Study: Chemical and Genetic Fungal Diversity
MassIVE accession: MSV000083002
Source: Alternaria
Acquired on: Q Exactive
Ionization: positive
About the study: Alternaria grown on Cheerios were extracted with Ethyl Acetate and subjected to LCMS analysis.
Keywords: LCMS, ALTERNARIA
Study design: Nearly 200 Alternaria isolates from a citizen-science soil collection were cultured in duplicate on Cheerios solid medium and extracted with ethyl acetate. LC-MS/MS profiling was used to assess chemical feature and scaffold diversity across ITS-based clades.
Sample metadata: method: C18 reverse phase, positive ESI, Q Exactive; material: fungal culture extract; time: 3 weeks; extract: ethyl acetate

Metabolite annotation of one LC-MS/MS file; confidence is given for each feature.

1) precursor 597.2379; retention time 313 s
391.071 : 100
307.013 : 63
579.227 : 61 C28H29F2N8O4+ loss of H2O
335.008 : 36
392.076 : 18
432.097 : 18
363.076 : 16 C13H9F2N8O3+
580.229 : 12
409.082 : 8 C14H11F2N8O5+
597.234 : 6 precursor
109.101 : 6 C8H13+
334.074 : 5
188.156 : 4 C9H19FN3+
308.016 : 4
362.068 : 4
400.132 : 4
439.180 : 3
288.053 : 3
270.042 : 3
Interpretation: Formula C28H30F2N8O5 ([M+H]+), rings plus double bonds: 17. No structure assigned.

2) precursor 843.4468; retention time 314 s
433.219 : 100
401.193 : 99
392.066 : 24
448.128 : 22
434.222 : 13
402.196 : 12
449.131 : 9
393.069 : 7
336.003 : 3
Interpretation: Unknown.

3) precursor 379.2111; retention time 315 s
119.085 : 100 C9H11+
221.153 : 77 C14H21O2+
343.190 : 71 C21H27O4+ loss of 2 H2O
175.148 : 50 C13H19+
361.200 : 49 C21H29O5+ loss of H2O
203.143 : 47 C14H19O+
229.158 : 44 C16H21O+
87.044 : 37 C4H7O2+
147.117 : 37 C11H15+
325.180 : 37 C21H25O3+ loss of 3 H2O
133.101 : 37
263.128 : 32 C15H19O4+
297.184 : 32 C20H25O2+ loss of CH6O4
315.195 : 30 C20H27O3+ loss of CH2O2 + H2O
107.085 : 29 C8H11+
145.101 : 28 C11H13+
159.117 : 28 C12H15+
125.096 : 26 C8H13O+
95.085 : 22 C7H11+
157.101 : 22 C12H13+
185.132 : 20 C14H17+
245.117 : 20 C15H17O3+
Interpretation: Composition C21H31O6+; not identified further.

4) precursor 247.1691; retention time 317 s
247.169 : 100 precursor
187.148 : 62 C14H19+ loss of C2H4O2
159.117 : 36 C12H15+ loss of C4H8O2
145.101 : 31 C11H13+
201.164 : 13 C15H21+ loss of CH2O2
205.122 : 12 C13H17O2+ loss of C3H6
177.091 : 12 C11H13O2+ loss of C5H10
191.107 : 12 C12H15O2+ loss of C4H8
95.085 : 10 C7H11+
109.101 : 8 C8H13+
69.070 : 8 C5H9+
107.085 : 7 C8H11+
163.075 : 7 C10H11O2+ loss of C6H12
119.085 : 5 C9H11+
188.151 : 5
131.085 : 5 C10H11+
133.101 : 5
229.123 : 5
139.075 : 4 C8H11O2+
201.127 : 4 C14H17O+ loss of C2H6O
187.113 : 4
105.070 : 3 C8H9+
Interpretation: Composition C16H23O2+; not identified further.

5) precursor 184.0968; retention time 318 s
184.097 : 100 precursor
139.075 : 40 C8H11O2+ loss of CH3NO
125.060 : 28 C7H9O2+ loss of C2H5NO
167.070 : 23 C9H11O3+ loss of NH3
141.055 : 17 C7H9O3+ loss of C2H5N
166.086 : 10 C9H12NO2+ loss of H2O
157.086 : 5 C8H13O3+ loss of HCN
97.065 : 4 C6H9O+ loss of C3H5NO2
123.044 : 4 C7H7O2+ loss of C2H7NO
142.086 : 3 C7H12NO2+ loss of C2H2O
121.065 : 3 C8H9O+ loss of CH5NO2
142.050 : 3 C6H8NO3+ loss of C3H6
81.070 : 3 C6H9+
165.091 : 3
111.080 : 3 C7H11O+ loss of C2H3NO2
124.076 : 3 C7H10NO+ loss of C2H4O2
121.101 : 2
140.079 : 2
72.081 : 2 C4H10N+
93.070 : 2 C7H9+ loss of C2H5NO3
166.123 : 2
167.106 : 2
Interpretation: Composition C9H14NO3+; not identified further.

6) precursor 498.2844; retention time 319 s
340.227 : 100 C22H30NO2+
156.102 : 46 C8H14NO2+
498.286 : 45 precursor
147.117 : 42 C11H15+
260.164 : 38 C16H22NO2+
185.132 : 36 C14H17+
123.044 : 33 C7H7O2+
358.237 : 31 C22H32NO3+
159.117 : 30 C12H15+
145.101 : 25 C11H13+
182.118 : 23 C10H16NO2+
234.149 : 22 C14H20NO2+
287.164 : 19 C18H23O3+
95.085 : 18 C7H11+
168.102 : 18 C9H14NO2+
480.275 : 17 C29H38NO5+ loss of H2O
325.179 : 16 C21H25O3+
462.265 : 15 C29H36NO4+ loss of 2 H2O
352.227 : 15 C23H30NO2+
194.117 : 14 C11H16NO2+
196.133 : 14 C11H18NO2+
219.101 : 14 C13H15O3+
Interpretation: Composition C29H40NO6+; not identified further.

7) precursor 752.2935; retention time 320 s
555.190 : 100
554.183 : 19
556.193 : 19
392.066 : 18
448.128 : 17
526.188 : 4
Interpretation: Not annotated.

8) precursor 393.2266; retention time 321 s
153.055 : 100 C8H9O3+
331.190 : 70 C20H27O4+ loss of C2H6O2
184.097 : 65
303.159 : 55 C18H23O4+ loss of C4H10O2
187.148 : 54 C14H19+
337.006 : 53
159.117 : 50 C12H15+
346.019 : 41
139.039 : 31 C7H7O3+
375.217 : 28 C22H31O5+ loss of H2O
101.060 : 27 C5H9O2+
359.185 : 26 C21H27O5+ loss of CH6O
95.085 : 25 C7H11+
119.085 : 24 C9H11+
93.070 : 23 C7H9+
145.101 : 23 C11H13+
336.001 : 21
109.101 : 21 C8H13+
121.101 : 20
133.101 : 20
107.085 : 19 C8H11+
221.153 : 19 C14H21O2+
Interpretation: Ion C22H33O6+, likely [M+H]+ of C22H32O6; structure open.

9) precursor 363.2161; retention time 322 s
363.216 : 100 precursor
123.044 : 99 C7H7O2+
345.205 : 93 C21H29O4+ loss of H2O
223.169 : 69 C14H23O2+
327.195 : 63 C21H27O3+ loss of 2 H2O
309.184 : 43 C21H25O2+ loss of 3 H2O
205.159 : 38 C14H21O+
141.054 : 33 C7H9O3+
201.091 : 31 C13H13O2+
95.085 : 30 C7H11+
107.085 : 30 C8H11+
95.049 : 29 C6H7O+
81.070 : 27 C6H9+
299.200 : 23 C20H27O2+ loss of CH2O2 + H2O
281.190 : 23 C20H25O+ loss of CH6O4
211.112 : 21
221.117 : 20 C13H17O3+
219.101 : 20 C13H15O3+
247.132 : 16 C15H19O3+
203.106 : 16 C13H15O2+
187.148 : 14 C14H19+
185.096 : 14 C13H13O+
Interpretation: Composition C21H31O5+; not identified further. Likely class: Prenol lipids.

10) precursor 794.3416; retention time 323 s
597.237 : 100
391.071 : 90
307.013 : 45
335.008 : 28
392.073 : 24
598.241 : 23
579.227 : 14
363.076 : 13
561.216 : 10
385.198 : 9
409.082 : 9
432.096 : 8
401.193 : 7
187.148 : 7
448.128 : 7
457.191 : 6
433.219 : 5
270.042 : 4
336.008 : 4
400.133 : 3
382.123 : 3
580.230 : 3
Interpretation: Unknown.

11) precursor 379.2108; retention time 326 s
119.085 : 100 C9H11+
87.044 : 99 C4H7O2+
221.153 : 94 C14H21O2+
343.190 : 84 C21H27O4+ loss of 2 H2O
229.158 : 76 C16H21O+
361.200 : 64 C21H29O5+ loss of H2O
315.195 : 52 C20H27O3+ loss of CH2O2 + H2O
203.143 : 49 C14H19O+
115.039 : 47 C5H7O3+
325.180 : 45 C21H25O3+ loss of 3 H2O
297.185 : 45 C20H25O2+ loss of CH6O4
147.117 : 44 C11H15+
175.148 : 42 C13H19+
159.117 : 38 C12H15+
133.101 : 37
145.101 : 35 C11H13+
107.085 : 30 C8H11+
95.085 : 29 C7H11+
279.174 : 27 C20H23O+
247.169 : 23 C16H23O2+
157.101 : 23 C12H13+
185.132 : 22 C14H17+
Interpretation: Composition C21H31O6+; not identified further.

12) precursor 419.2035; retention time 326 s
401.193 : 100 C21H30NaO6+ loss of H2O
363.112 : 78
362.104 : 48
383.182 : 24
329.172 : 22 C18H26NaO4+ loss of C3H6O3
402.196 : 15
364.115 : 9
324.102 : 9
109.101 : 8 C8H13+
373.198 : 7 C20H30NaO5+ loss of CH2O2
197.042 : 6 C7H10NaO5+
123.044 : 6 C7H7O2+
241.016 : 6
327.193 : 5 C19H28NaO3+ loss of C2H4O4
81.070 : 5 C6H9+
183.026 : 5 C6H8NaO5+
387.216 : 5
279.196 : 5 C17H27O3+
107.085 : 4 C8H11+
135.117 : 4 C10H15+
179.031 : 4
Interpretation: Ion C21H32NaO7+, likely [M+Na]+ of C21H32O7; structure open.

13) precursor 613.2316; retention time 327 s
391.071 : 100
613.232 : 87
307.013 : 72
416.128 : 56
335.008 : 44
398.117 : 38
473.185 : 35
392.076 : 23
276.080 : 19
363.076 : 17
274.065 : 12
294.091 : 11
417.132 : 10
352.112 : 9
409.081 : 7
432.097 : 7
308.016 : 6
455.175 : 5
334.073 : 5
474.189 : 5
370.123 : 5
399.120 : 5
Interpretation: Unknown.

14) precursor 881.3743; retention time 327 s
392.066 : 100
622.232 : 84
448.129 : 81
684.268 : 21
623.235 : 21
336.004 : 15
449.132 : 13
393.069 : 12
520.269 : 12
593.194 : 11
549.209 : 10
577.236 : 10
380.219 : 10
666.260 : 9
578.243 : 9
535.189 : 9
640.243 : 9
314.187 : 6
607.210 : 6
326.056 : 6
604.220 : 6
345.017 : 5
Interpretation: No confident match or formula.

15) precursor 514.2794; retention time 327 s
145.101 : 100 C11H13+
156.102 : 86 C8H14NO2+
303.159 : 62 C18H23O4+
338.211 : 50 C22H28NO2+
260.164 : 42 C16H22NO2+
87.044 : 39 C4H7O2+
496.272 : 37
168.102 : 36 C9H14NO2+
159.117 : 36 C12H15+
514.282 : 35 precursor
182.118 : 34 C10H16NO2+
157.101 : 31 C12H13+
171.138 : 30 C10H19O2+
478.261 : 29
194.118 : 26 C11H16NO2+
86.096 : 25 C5H12N+
183.117 : 24 C14H15+
119.085 : 24 C9H11+
197.132 : 23 C15H17+
234.149 : 22 C14H20NO2+
212.128 : 19 C11H18NO3+
298.180 : 19 C19H24NO2+
Interpretation: Composition C29H40NO7+; not identified further.

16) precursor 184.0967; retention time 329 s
184.097 : 100 precursor
139.075 : 38 C8H11O2+ loss of CH3NO
125.060 : 28 C7H9O2+ loss of C2H5NO
167.070 : 23 C9H11O3+ loss of NH3
141.054 : 11 C7H9O3+ loss of C2H5N
166.086 : 9 C9H12NO2+ loss of H2O
157.086 : 4 C8H13O3+ loss of HCN
97.065 : 4 C6H9O+ loss of C3H5NO2
121.065 : 4 C8H9O+ loss of CH5NO2
142.050 : 3 C6H8NO3+ loss of C3H6
142.086 : 3 C7H12NO2+ loss of C2H2O
123.044 : 3 C7H7O2+ loss of C2H7NO
81.070 : 3 C6H9+
165.091 : 2
111.080 : 2 C7H11O+ loss of C2H3NO2
85.028 : 2 C4H5O2+ loss of C5H9NO
72.081 : 2 C4H10N+
121.101 : 2
124.076 : 2 C7H10NO+ loss of C2H4O2
93.070 : 2 C7H9+ loss of C2H5NO3
140.079 : 2
166.122 : 2
Interpretation: Ion C9H14NO3+, likely [M+H]+ of C9H13NO3; structure open.
Ranked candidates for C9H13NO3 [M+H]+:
- 3-Aipta, CC(=O)C1=C(O)C(C(C)C)NC1=O (0.15)
- other (0.85)

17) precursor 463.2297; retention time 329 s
463.229 : 100 precursor
431.203 : 78 C22H32NaO7+ loss of CH4O
139.075 : 30 C8H11O2+
199.058 : 14 C7H12NaO5+
140.079 : 11
432.207 : 10
287.162 : 7 C16H24NaO3+
445.219 : 7 C23H34NaO7+ loss of H2O
399.177 : 5
445.292 : 4
413.193 : 4
409.273 : 3
95.086 : 3
406.081 : 3
285.185 : 3
167.031 : 3
85.065 : 2
Interpretation: Ion C23H36NaO8+, likely [M+Na]+ of C23H36O8; structure open.

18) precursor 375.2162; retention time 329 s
123.044 : 100 C7H7O2+
107.085 : 81 C8H11+
149.132 : 69 C11H17+
359.221 : 67
95.049 : 62 C6H7O+
187.148 : 57 C14H19+
95.086 : 56 C7H11+
109.101 : 54 C8H13+
309.185 : 50 C21H25O2+ loss of CH6O3
119.085 : 48 C9H11+
69.070 : 47 C5H9+
81.070 : 47 C6H9+
145.101 : 46 C11H13+
205.159 : 46 C14H21O+
327.195 : 41 C21H27O3+ loss of CH4O2
121.101 : 41
93.070 : 41 C7H9+
223.169 : 35 C14H23O2+
155.070 : 34 C8H11O3+
147.117 : 33 C11H15+
159.117 : 29 C12H15+
211.112 : 28 C15H15O+
Interpretation: Composition C22H31O5+; not identified further. Likely class: Prenol lipids.

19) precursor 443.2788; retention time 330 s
407.258 : 100 C27H35O3+ loss of 2 H2O
425.268 : 42 C27H37O4+ loss of H2O
443.282 : 40 precursor
311.200 : 28 C21H27O2+
283.169 : 18 C19H23O2+
408.261 : 17
389.247 : 17 C27H33O2+ loss of 3 H2O
217.159 : 10 C15H21O+
139.078 : 8
426.271 : 8
173.099 : 7
339.195 : 6 C22H27O3+
121.067 : 6
265.159 : 6 C19H21O+
367.226 : 6 C24H31O3+ loss of C3H8O2
123.083 : 6
289.177 : 5
113.062 : 5
109.067 : 5
403.156 : 5
293.190 : 5 C21H25O+
201.127 : 5 C14H17O+
Interpretation: Composition C27H39O5+; not identified further.

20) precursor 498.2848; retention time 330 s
340.227 : 100 C22H30NO2+
498.288 : 43 precursor
260.164 : 39 C16H22NO2+
156.102 : 38 C8H14NO2+
219.101 : 27 C13H15O3+
234.149 : 25 C14H20NO2+
185.132 : 24 C14H17+
147.117 : 24 C11H15+
159.117 : 23 C12H15+
145.101 : 23 C11H13+
358.237 : 21 C22H32NO3+
123.044 : 20 C7H7O2+
182.118 : 20 C10H16NO2+
462.265 : 19
480.278 : 17
168.102 : 17 C9H14NO2+
221.117 : 17 C13H17O3+
95.084 : 16
107.084 : 15
352.227 : 15 C23H30NO2+
341.230 : 15
81.069 : 14
Interpretation: Composition C29H40NO6+; not identified further.

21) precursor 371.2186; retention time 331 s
371.219 : 100 precursor
163.036 : 35 C7H8NaO3+
231.172 : 23 C14H24NaO+
232.175 : 2
164.040 : 2
Interpretation: Ion C21H32NaO4+, likely [M+Na]+ of C21H32O4; structure open.
Ranked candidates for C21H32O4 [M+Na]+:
- ACTG toxin B, CC(C)=CCC=C(C)C1CCC(C)(O)C1CC1=C(O)CCC(O)C1=O (0.06)
- CC(C)=CCCC(C)C1(O)CCC2(C)OC3=C(CC21)C(=O)C(O)CC3 (0.06)
- Tricycloalternarene I, CC(C)=CCCC(C)(O)C1CCC2(C)OC3=C(CC12)C(=O)C(O)CC3 (0.04)
- other (0.84)

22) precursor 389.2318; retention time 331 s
109.101 : 100 C8H13+
329.211 : 61 C21H29O3+ loss of C2H4O2
311.200 : 22 C21H27O2+ loss of C2H6O3
147.117 : 21 C11H15+
189.164 : 18 C14H21+
141.055 : 18 C7H9O3+
145.101 : 15 C11H13+
95.049 : 15 C6H7O+
119.085 : 15 C9H11+
123.044 : 15 C7H7O2+
187.148 : 14 C14H19+
247.132 : 14 C15H19O3+
133.101 : 13
107.085 : 12 C8H11+
67.054 : 12 C5H7+
293.190 : 11 C21H25O+ loss of C2H8O4
273.148 : 10 C17H21O3+
105.070 : 10 C8H9+
330.214 : 9
81.070 : 9 C6H9+
221.117 : 8 C13H17O3+
95.085 : 7 C7H11+
Interpretation: Composition C23H33O5+; not identified further. Likely class: Prenol lipids.

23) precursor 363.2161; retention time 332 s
363.216 : 100 precursor
345.205 : 85 C21H29O4+ loss of H2O
123.044 : 74 C7H7O2+
327.195 : 53 C21H27O3+ loss of 2 H2O
223.169 : 46 C14H23O2+
309.184 : 33 C21H25O2+ loss of 3 H2O
201.164 : 32 C15H21+
141.055 : 29 C7H9O3+
95.085 : 27 C7H11+
205.159 : 27 C14H21O+
107.085 : 27 C8H11+
81.070 : 26 C6H9+
95.049 : 23 C6H7O+
201.091 : 22 C13H13O2+
187.148 : 22 C14H19+
159.117 : 20 C12H15+
217.158 : 19 C15H21O+
109.101 : 19 C8H13+
299.200 : 17 C20H27O2+ loss of CH2O2 + H2O
281.190 : 17 C20H25O+ loss of CH6O4
221.117 : 16 C13H17O3+
145.101 : 15 C11H13+
Interpretation: Ion C21H31O5+, likely [M+H]+ of C21H30O5; structure open. Likely class: Prenol lipids.
Ranked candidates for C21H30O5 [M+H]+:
- Tricycloalternarene K, CC(CCCC(C)C1=CCC2(C)OC3=C(CC12)C(=O)CCC3O)C(=O)O (0.08)
- CC(CCCC(C)C1=CCC2(C)OC3=C(CC12)C(=O)C(O)CC3)C(=O)O (0.04)
- CC(C=O)=CCCC(C)C1=CCC(C)(O)C1CC1=C(O)CCC(O)C1=O (0.03)
- other (0.85)

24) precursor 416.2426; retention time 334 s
271.206 : 100 C19H27O+
188.055 : 91 C7H10NO5+
120.065 : 78 C4H10NO3+
398.232 : 64 C24H32NO4+ loss of H2O
416.243 : 57 precursor
102.055 : 55 C4H8NO2+
213.164 : 50 C16H21+
119.085 : 49 C9H11+
135.044 : 48 C8H7O2+
152.034 : 47 C7H6NO3+
173.132 : 46 C13H17+
229.195 : 46 C17H25+
251.179 : 40 C19H23+
81.070 : 39 C6H9+
74.060 : 36 C3H8NO+
370.237 : 35 C23H32NO3+ loss of CH2O2
148.075 : 33 C9H10NO+
159.117 : 33 C12H15+
84.044 : 30 C4H6NO+
161.132 : 28 C12H17+
210.113 : 27 C11H16NO3+
197.132 : 26 C15H17+
Interpretation: Composition C24H34NO5+; not identified further.

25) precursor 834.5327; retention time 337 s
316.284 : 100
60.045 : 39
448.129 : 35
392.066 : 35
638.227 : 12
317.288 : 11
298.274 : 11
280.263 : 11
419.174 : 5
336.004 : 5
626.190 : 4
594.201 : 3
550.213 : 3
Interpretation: No confident match or formula.
